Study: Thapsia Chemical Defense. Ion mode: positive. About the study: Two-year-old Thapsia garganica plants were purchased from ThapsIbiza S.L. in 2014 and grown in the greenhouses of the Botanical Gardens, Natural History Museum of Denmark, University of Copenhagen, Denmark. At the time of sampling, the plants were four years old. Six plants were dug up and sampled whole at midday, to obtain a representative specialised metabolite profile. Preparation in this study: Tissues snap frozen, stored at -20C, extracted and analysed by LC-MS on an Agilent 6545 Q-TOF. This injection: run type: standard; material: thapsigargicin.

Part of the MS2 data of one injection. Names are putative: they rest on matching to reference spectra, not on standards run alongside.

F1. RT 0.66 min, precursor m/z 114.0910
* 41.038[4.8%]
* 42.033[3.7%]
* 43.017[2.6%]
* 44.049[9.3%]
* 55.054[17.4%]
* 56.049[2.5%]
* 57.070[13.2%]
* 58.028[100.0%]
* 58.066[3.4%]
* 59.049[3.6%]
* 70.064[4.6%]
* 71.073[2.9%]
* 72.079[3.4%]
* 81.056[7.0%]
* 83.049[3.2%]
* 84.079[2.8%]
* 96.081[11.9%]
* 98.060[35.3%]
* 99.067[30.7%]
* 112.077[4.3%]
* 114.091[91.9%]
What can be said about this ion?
Ion formula C6H12NO+; adduct and structure open. Confidence 1.00.
Peak assignments: 114.091 C6H12NO+ (precursor); 98.060 C5H8NO+ loss of CH4; 96.081 C6H10N+ loss of H2O; 70.064 C4H8N+ loss of C2H4O; 58.028 C2H4NO+ loss of C4H8; 57.070 C4H9+ loss of C2H3NO; 55.054 C4H7+ loss of C2H5NO; 44.049 C2H6N+ loss of C4H6O; 41.038 C3H5+ loss of C3H7NO

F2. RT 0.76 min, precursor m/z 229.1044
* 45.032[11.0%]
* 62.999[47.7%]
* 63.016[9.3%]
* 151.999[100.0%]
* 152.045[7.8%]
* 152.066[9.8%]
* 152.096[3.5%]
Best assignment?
Not annotated.

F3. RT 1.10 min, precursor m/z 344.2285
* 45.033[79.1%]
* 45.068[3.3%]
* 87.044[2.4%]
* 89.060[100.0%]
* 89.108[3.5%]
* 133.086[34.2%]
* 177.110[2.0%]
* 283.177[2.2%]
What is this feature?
C14H30O8, seen as [M+NH4]+; assigned to heptaethylene glycol, OCCOCCOCCOCCOCCOCCOCCO. Likely class: Organooxygen compounds. Confidence 0.95.
Candidates for C14H30O8 [M+NH4]+, with the chance of each: heptaethylene glycol, OCCOCCOCCOCCOCCOCCOCCO (0.95); not listed (0.05)
Peak assignments: 133.086 C6H13O3+ from *CCOCCOCCO; 89.060 C4H9O2+ from *CCOCCO; 45.033 C2H5O+

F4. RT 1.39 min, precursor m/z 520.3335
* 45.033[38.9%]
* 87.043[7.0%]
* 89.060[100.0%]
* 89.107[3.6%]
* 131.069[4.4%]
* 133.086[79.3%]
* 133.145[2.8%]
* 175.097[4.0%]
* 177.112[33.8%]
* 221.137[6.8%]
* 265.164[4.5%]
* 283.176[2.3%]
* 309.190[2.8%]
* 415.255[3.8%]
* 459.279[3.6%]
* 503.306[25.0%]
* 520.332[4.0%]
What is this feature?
[M+NH4]+ of C22H46O12. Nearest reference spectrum undecaethylene glycol, OCCOCCOCCOCCOCCOCCOCCOCCOCCOCCOCCO; the fit is partial, so an isomer is as likely. Belongs to Organic oxygen compounds / Organooxygen compounds.
Peak assignments: 520.332 C22H50NO12+ (precursor); 503.306 C22H47O12+ loss of NH3; 221.137 C10H21O5+; 177.112 C8H17O4+; 175.097 C8H15O4+; 133.086 C6H13O3+; 131.069 C6H11O3+; 89.060 C4H9O2+; 87.043 C4H7O2+

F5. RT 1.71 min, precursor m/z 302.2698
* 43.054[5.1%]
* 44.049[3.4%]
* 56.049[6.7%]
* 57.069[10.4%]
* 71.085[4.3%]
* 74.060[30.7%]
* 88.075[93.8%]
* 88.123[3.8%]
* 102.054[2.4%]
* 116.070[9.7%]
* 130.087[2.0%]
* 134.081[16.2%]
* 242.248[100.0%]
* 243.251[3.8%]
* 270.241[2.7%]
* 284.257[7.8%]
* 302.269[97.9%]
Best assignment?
Ion formula C17H36NO3+; adduct and structure open. Likely class: Carboxylic acids and derivatives. Confidence 1.00.
Peak assignments: 302.269 C17H36NO3+ (precursor); 284.257 C17H34NO2+ loss of H2O; 242.248 C15H32NO+ loss of C2H4O2; 134.081 C5H12NO3+; 116.070 C5H10NO2+; 88.075 C4H10NO+; 74.060 C3H8NO+; 71.085 C5H11+; 57.069 C4H9+; 56.049 C3H6N+; 43.054 C3H7+

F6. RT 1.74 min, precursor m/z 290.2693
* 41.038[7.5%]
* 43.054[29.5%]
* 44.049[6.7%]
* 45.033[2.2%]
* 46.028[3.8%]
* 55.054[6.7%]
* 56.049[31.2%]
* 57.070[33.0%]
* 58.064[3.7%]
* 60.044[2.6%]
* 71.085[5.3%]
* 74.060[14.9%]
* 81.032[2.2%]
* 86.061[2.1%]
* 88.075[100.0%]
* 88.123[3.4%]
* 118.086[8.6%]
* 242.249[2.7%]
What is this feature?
Ion formula C16H36NO3+; adduct and structure open. Confidence 1.00.
Peak assignments: 118.086 C5H12NO2+; 88.075 C4H10NO+; 74.060 C3H8NO+; 71.085 C5H11+; 57.070 C4H9+; 56.049 C3H6N+; 55.054 C4H7+; 44.049 C2H6N+; 43.054 C3H7+; 41.038 C3H5+

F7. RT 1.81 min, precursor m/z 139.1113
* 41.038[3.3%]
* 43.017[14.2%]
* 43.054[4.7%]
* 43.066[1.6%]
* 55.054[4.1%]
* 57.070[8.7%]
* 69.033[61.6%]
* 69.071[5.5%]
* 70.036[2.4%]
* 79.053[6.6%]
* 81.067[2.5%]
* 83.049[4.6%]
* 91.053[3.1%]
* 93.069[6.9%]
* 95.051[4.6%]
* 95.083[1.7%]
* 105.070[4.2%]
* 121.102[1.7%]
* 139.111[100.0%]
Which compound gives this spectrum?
C9H14O, [M+H]+: Isophorone or an isomer (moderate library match). CC1=CC(=O)CC(C)(C)C1. Compound class: Organic oxygen compounds / Organooxygen compounds.
Peak assignments: 139.111 C9H15O+ (precursor); 105.070 C8H9+ loss of CH6O; 93.069 C7H9+ loss of C2H6O; 91.053 C7H7+ loss of C2H8O; 83.049 C5H7O+ loss of C4H8; 79.053 C6H7+ loss of C3H8O; 69.033 C4H5O+ loss of C5H10; 55.054 C4H7+ loss of C5H8O

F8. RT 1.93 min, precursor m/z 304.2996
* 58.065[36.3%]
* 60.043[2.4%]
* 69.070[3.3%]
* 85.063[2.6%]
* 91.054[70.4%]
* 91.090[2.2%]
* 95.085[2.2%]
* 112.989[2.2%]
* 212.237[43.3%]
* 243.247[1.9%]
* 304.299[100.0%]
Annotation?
Benzododecinium, CCCCCCCCCCCC[N+](C)(C)Cc1ccccc1 or a close isomer (C21H38N, [M]+). Likely class: Benzene and substituted derivatives. Confidence 0.96.
Candidates for C21H38N [M]+, with the chance of each: Benzododecinium, CCCCCCCCCCCC[N+](C)(C)Cc1ccccc1 (0.96); not listed (0.04)
Peak assignments: 304.299 C21H38N+ (precursor); 212.237 C14H30N+ loss of C7H8; 91.054 C7H7+; 69.070 C5H9+; 58.065 C3H8N+

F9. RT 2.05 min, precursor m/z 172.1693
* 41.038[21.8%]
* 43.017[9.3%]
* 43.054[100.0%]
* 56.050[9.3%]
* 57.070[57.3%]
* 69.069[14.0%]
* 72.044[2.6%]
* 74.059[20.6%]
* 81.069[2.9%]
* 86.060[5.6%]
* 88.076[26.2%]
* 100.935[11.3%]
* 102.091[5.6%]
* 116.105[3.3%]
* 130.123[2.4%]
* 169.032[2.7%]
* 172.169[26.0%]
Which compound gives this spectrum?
Ion C10H22NO+, likely [M+H]+ of C10H21NO; structure open. Confidence 0.97.
Candidates for C10H21NO [M+H]+, with the chance of each: Decanamide, CCCCCCCCCC(N)=O (0.46); not listed (0.54)
Peak assignments: 172.169 C10H22NO+ (precursor); 102.091 C5H12NO+ loss of C5H10; 88.076 C4H10NO+ loss of C6H12; 86.060 C4H8NO+ loss of C6H14; 74.059 C3H8NO+ loss of C7H14; 69.069 C5H9+; 57.070 C4H9+; 56.050 C3H6N+; 43.054 C3H7+; 43.017 C2H3O+; 41.038 C3H5+

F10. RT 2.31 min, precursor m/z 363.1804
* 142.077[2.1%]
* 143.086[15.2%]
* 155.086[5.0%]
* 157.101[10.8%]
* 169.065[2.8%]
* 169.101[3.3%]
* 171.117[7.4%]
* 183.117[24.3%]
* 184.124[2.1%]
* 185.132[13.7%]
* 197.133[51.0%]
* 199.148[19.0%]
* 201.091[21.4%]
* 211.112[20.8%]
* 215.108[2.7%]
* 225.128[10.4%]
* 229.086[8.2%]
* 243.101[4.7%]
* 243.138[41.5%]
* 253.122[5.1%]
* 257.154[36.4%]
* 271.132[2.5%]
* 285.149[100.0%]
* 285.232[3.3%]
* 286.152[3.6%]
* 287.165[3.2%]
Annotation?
Ion C20H27O6+, likely [M+H]+ of C20H26O6; structure open. Confidence 0.95.
Peak assignments: 285.149 C18H21O3+ loss of C2H6O3; 257.154 C17H21O2+; 253.122 C17H17O2+; 243.138 C16H19O2+; 243.101 C15H15O3+; 229.086 C14H13O3+; 225.128 C16H17O+; 211.112 C15H15O+; 201.091 C13H13O2+; 199.148 C15H19+; 197.133 C15H17+; 185.132 C14H17+; 183.117 C14H15+; 171.117 C13H15+; 157.101 C12H13+; 155.086 C12H11+; 143.086 C11H11+

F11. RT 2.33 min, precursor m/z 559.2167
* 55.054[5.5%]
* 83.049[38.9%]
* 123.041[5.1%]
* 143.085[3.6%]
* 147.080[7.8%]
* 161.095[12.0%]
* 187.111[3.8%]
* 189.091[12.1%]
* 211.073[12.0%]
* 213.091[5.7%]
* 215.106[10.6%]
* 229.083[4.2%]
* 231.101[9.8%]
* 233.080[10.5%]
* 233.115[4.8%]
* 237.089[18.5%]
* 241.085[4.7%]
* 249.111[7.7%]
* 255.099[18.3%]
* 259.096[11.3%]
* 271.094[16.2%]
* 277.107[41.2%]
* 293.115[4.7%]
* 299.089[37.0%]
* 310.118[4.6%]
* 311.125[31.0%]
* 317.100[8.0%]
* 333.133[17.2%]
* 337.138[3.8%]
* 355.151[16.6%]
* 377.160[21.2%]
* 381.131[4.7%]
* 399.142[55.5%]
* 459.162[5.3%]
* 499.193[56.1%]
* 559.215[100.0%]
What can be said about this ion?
Ion C27H36NaO11+, likely [M+Na]+ of C27H36O11; structure open. Likely class: Carboxylic acids and derivatives. Confidence 1.00.
Peak assignments: 559.215 C27H36NaO11+ (precursor); 499.193 C25H32NaO9+ loss of C2H4O2; 381.131 C20H22NaO6+; 377.160 C20H25O7+; 337.138 C19H22NaO4+; 333.133 C18H21O6+; 277.107 C15H17O5+; 259.096 C15H15O4+; 255.099 C14H16NaO3+; 249.111 C14H17O4+; 233.080 C13H13O4+; 231.101 C14H15O3+; 229.083 C12H14NaO3+; 215.106 C14H15O2+; 213.091 C14H13O2+; 211.073 C12H12NaO2+; 189.091 C12H13O2+; 187.111 C13H15O+; 161.095 C11H13O+; 147.080 C10H11O+; 143.085 C11H11+; 123.041 C5H8NaO2+; 83.049 C5H7O+; 55.054 C4H7+

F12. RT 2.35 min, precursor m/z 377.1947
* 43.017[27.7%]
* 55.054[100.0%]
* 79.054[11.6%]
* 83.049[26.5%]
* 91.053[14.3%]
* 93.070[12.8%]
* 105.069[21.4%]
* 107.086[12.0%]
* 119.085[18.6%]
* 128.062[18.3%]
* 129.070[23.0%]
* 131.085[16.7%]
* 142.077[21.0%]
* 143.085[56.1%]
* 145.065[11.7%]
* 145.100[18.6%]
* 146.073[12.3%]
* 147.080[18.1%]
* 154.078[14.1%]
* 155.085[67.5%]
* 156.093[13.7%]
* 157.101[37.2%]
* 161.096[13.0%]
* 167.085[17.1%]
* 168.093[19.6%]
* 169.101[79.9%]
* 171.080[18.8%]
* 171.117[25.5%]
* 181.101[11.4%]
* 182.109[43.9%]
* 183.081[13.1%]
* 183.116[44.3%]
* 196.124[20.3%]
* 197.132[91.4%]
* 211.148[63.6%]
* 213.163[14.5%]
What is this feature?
Ion C21H29O6+, likely [M+H]+ of C21H28O6; structure open. Confidence 0.93.
Peak assignments: 213.163 C16H21+; 211.148 C16H19+; 197.132 C15H17+; 196.124 C15H16+•; 183.116 C14H15+; 183.081 C13H11O+; 182.109 C14H14+•; 181.101 C14H13+; 171.117 C13H15+; 171.080 C12H11O+; 169.101 C13H13+; 168.093 C13H12+•; 167.085 C13H11+; 161.096 C11H13O+; 157.101 C12H13+; 156.093 C12H12+•; 155.085 C12H11+; 154.078 C12H10+•; 147.080 C10H11O+; 146.073 C10H10O+•; 145.100 C11H13+; 145.065 C10H9O+; 143.085 C11H11+; 142.077 C11H10+•; 131.085 C10H11+; 129.070 C10H9+; 128.062 C10H8+•; 119.085 C9H11+; 107.086 C8H11+; 105.069 C8H9+; 93.070 C7H9+; 91.053 C7H7+; 83.049 C5H7O+; 79.054 C6H7+; 55.054 C4H7+; 43.017 C2H3O+

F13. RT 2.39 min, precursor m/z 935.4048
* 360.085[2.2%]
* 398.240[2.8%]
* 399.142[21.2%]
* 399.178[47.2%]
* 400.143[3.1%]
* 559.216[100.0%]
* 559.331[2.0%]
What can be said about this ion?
Not annotated.

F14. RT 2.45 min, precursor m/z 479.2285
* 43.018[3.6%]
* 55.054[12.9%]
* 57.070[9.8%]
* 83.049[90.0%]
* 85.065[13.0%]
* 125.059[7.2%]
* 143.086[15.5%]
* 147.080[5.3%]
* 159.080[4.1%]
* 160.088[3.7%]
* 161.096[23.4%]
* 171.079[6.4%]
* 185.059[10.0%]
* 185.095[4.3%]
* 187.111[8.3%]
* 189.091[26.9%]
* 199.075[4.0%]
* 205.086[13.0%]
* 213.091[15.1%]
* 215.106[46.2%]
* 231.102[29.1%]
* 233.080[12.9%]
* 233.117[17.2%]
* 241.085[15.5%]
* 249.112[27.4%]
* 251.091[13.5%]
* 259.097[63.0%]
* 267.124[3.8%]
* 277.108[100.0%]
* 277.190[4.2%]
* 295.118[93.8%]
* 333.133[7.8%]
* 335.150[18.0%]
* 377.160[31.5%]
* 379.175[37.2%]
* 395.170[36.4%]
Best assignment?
Ion C25H35O9+, likely [M+H]+ of C25H34O9; structure open. Confidence 0.96.
Peak assignments: 395.170 C20H27O8+ loss of C5H8O; 379.175 C20H27O7+; 377.160 C20H25O7+; 335.150 C18H23O6+; 333.133 C18H21O6+; 295.118 C15H19O6+; 277.108 C15H17O5+; 259.097 C15H15O4+; 251.091 C13H15O5+; 249.112 C14H17O4+; 241.085 C15H13O3+; 233.117 C14H17O3+; 233.080 C13H13O4+; 231.102 C14H15O3+; 215.106 C14H15O2+; 213.091 C14H13O2+; 205.086 C12H13O3+; 199.075 C13H11O2+; 189.091 C12H13O2+; 187.111 C13H15O+; 185.095 C13H13O+; 185.059 C12H9O2+; 171.079 C12H11O+; 161.096 C11H13O+; 159.080 C11H11O+; 147.080 C10H11O+; 143.086 C11H11+; 125.059 C7H9O2+; 85.065 C5H9O+; 83.049 C5H7O+; 57.070 C4H9+; 55.054 C4H7+

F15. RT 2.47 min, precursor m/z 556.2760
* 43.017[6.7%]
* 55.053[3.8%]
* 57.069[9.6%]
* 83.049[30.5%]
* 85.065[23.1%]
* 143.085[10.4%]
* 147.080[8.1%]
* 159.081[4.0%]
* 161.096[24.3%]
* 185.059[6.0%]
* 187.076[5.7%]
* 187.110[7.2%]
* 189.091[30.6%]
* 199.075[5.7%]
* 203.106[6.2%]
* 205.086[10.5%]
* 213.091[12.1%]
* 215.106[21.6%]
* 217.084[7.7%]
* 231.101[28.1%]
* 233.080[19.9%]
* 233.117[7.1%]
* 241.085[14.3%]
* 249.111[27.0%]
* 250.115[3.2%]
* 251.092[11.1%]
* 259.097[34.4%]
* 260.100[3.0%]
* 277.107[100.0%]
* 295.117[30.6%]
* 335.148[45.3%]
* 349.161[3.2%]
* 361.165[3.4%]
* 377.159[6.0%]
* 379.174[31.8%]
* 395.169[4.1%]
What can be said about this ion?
Ion C27H42NO11+, likely [M+NH4]+ of C27H38O11; structure open. Confidence 0.99.
Peak assignments: 395.169 C20H27O8+; 379.174 C20H27O7+; 377.159 C20H25O7+; 335.148 C18H23O6+; 295.117 C15H19O6+; 277.107 C15H17O5+; 259.097 C15H15O4+; 251.092 C13H15O5+; 249.111 C14H17O4+; 241.085 C15H13O3+; 233.117 C14H17O3+; 233.080 C13H13O4+; 231.101 C14H15O3+; 217.084 C13H13O3+; 215.106 C14H15O2+; 213.091 C14H13O2+; 205.086 C12H13O3+; 203.106 C13H15O2+; 199.075 C13H11O2+; 189.091 C12H13O2+; 187.110 C13H15O+; 187.076 C12H11O2+; 185.059 C12H9O2+; 161.096 C11H13O+; 147.080 C10H11O+; 143.085 C11H11+; 85.065 C5H9O+; 83.049 C5H7O+; 57.069 C4H9+; 43.017 C2H3O+

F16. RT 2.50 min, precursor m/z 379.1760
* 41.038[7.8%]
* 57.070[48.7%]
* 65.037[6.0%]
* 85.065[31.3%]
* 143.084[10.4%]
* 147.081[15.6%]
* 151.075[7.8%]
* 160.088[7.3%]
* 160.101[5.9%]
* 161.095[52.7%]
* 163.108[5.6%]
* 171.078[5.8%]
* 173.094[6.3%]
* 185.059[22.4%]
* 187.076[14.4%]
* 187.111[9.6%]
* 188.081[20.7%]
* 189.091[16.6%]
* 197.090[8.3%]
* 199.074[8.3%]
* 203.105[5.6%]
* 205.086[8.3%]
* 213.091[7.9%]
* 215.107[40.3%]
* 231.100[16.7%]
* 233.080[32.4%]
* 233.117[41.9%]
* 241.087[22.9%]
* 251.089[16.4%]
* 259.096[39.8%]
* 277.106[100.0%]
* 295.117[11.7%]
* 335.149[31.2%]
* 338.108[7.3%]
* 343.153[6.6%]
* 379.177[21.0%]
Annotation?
Ion C20H27O7+, likely [M+H]+ of C20H26O7; structure open. Confidence 0.97.
Peak assignments: 379.177 C20H27O7+ (precursor); 343.153 C20H23O5+ loss of 2 H2O; 335.149 C18H23O6+ loss of C2H4O; 295.117 C15H19O6+ loss of C5H8O; 277.106 C15H17O5+; 259.096 C15H15O4+; 251.089 C13H15O5+; 233.117 C14H17O3+; 233.080 C13H13O4+; 231.100 C14H15O3+; 215.107 C14H15O2+; 213.091 C14H13O2+; 205.086 C12H13O3+; 203.105 C13H15O2+; 199.074 C13H11O2+; 189.091 C12H13O2+; 187.111 C13H15O+; 185.059 C12H9O2+; 161.095 C11H13O+; 151.075 C9H11O2+; 147.081 C10H11O+; 143.084 C11H11+; 85.065 C5H9O+; 57.070 C4H9+; 41.038 C3H5+

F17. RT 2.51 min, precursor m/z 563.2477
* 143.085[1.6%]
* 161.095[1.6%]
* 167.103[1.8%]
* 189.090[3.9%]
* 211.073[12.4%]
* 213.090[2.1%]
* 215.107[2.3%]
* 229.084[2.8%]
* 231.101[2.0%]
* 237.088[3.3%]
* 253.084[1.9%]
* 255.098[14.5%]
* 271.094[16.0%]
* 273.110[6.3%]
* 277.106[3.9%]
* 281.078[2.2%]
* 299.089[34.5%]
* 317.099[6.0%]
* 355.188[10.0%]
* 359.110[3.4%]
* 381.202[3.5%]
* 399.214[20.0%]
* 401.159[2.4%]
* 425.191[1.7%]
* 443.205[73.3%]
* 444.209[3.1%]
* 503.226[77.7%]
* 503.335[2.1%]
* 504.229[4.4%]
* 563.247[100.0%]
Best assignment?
Ion C27H40NaO11+, likely [M+Na]+ of C27H40O11; structure open. Likely class: Carboxylic acids and derivatives. Confidence 0.96.
Peak assignments: 563.247 C27H40NaO11+ (precursor); 381.202 C22H30NaO4+; 359.110 C17H20NaO7+; 277.106 C15H17O5+; 255.098 C14H16NaO3+; 237.088 C14H14NaO2+; 211.073 C12H12NaO2+; 189.090 C12H13O2+

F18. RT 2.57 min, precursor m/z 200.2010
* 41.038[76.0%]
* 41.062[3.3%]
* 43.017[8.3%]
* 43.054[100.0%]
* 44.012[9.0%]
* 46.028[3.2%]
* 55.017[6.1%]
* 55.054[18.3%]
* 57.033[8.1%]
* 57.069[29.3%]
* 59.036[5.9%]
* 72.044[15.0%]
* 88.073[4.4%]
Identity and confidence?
Ion C12H26NO+, likely [M+H]+ of C12H25NO; structure open. Confidence 0.97.
Candidates for C12H25NO [M+H]+, with the chance of each: Dodecanamide, CCCCCCCCCCCC(N)=O (0.10); not listed (0.90)
Peak assignments: 72.044 C3H6NO+; 57.069 C4H9+; 57.033 C3H5O+; 55.054 C4H7+; 55.017 C3H3O+; 44.012 CH2NO+; 43.054 C3H7+; 43.017 C2H3O+; 41.038 C3H5+
